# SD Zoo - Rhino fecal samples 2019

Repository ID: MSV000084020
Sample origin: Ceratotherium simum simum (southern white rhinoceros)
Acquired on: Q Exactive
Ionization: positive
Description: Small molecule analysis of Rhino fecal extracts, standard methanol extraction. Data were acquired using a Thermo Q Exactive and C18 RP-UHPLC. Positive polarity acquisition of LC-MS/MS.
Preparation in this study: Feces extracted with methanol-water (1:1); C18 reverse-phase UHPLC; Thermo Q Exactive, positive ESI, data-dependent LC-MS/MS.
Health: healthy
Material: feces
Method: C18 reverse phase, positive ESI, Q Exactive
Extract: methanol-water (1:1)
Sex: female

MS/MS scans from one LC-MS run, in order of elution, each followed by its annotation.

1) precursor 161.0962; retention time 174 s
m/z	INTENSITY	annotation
55.0548	39
69.0703	47	C5H9+ loss of C6H4O
81.0701	64	C6H9+ loss of C5H4O
91.0543	124	C7H7+ loss of C4H6O
93.0699	44	C7H9+ loss of C4H4O
105.0700	624	C8H9+ loss of C3H4O
119.0857	647	C9H11+ loss of C2H2O
120.0892	31
131.0857	57	C10H11+ loss of CH2O
133.0654	41	C9H9O+ loss of C2H4
133.1013	1000	C10H13+ loss of CO
134.1046	61
161.0964	419	precursor
Identity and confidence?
Composition C11H13O+; not identified further.
Chance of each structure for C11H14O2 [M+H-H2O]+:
0.08 2-hydroxy-2-methyl-5,6,7,8-tetrahydronaphthalen-1-one, CC1(O)C=CC2=C(CCCC2)C1=O
0.06 5-(cyclopenten-1-yl)-4-hydroxy-4-methylcyclopent-2-en-1-one, CC1(O)C=CC(=O)C1C1=CCCC1
0.86 none of these

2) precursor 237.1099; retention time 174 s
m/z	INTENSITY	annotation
56.9654	70
73.0909	66
91.0542	136	C7H7+
105.0703	94	C8H9+
107.0855	76	C8H11+
109.0652	113	C7H9O+
133.1011	151	C10H13+
135.0439	91	C8H7O2+
135.1171	168	C10H15+
161.0967	111	C11H13O+ loss of H5NaO3
177.0909	79	C11H13O2+ loss of H5NaO2
179.1069	375	C11H15O2+ loss of H3NaO2
193.0174	100
197.1176	1000	C11H17O3+ loss of HNaO
219.0998	912	C11H16NaO3+ loss of H2O
237.1110	291	precursor
What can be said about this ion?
Composition C11H18NaO4+; not identified further. Another ion of the same compound would help confirm this.

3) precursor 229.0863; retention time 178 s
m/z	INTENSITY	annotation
91.0544	387	C7H7+
95.0491	49	C6H7O+
107.0492	868	C7H7O+
111.0442	83	C6H7O2+
119.0493	625	C8H7O+
120.0573	73
121.0287	42	C7H5O2+
123.0441	59	C7H7O2+
135.0442	1000	C8H7O2+ loss of C6H6O
136.0517	72
145.0650	96	C10H9O+ loss of C4H4O2
155.0854	77	C12H11+ loss of C2H2O3
159.0809	42	C11H11O+ loss of C3H2O2
165.0700	195	C13H9+ loss of CH2O2 + H2O
183.0808	215	C13H11O+ loss of CH2O2
193.0644	63	C14H9O+ loss of 2 H2O
211.0755	203	C14H11O2+ loss of H2O
229.0864	652	precursor
What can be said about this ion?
Composition C14H13O3+; not identified further. Likely class: Stilbenes.
